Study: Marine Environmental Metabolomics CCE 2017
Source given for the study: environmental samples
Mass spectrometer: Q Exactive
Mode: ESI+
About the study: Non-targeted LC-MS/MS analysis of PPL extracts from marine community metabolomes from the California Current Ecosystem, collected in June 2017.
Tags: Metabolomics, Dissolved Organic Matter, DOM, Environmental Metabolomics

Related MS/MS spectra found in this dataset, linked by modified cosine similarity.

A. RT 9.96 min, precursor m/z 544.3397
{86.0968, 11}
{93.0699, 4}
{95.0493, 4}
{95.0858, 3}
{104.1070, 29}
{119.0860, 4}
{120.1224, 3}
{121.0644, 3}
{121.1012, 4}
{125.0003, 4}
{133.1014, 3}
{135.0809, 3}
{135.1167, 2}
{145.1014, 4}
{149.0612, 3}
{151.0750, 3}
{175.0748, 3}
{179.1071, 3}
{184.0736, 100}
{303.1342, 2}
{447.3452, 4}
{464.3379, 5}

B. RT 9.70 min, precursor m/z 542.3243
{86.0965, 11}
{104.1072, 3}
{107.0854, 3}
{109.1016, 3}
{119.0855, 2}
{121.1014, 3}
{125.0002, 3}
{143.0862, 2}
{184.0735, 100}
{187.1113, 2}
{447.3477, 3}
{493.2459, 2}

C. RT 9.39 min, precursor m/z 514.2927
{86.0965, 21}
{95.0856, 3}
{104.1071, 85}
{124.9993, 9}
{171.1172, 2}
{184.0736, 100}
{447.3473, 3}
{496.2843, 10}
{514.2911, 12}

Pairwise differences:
A = C +C2H6 (30.0470)
A = B +H2 (2.0154)

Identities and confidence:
C: lysophosphatidylcholine; LPC 18:5; C26H44NO7P; [M+H]+. Double-bond position and branching are not determined.
A: [M+H]+ of LPC 20:4, C28H50NO7P (rule-based lipid annotation). The chain is known only by its carbons and double bonds.
B: Lipid: LPC 20:5 (C28H48NO7P, [M+H]+). Double-bond position and branching are not determined.
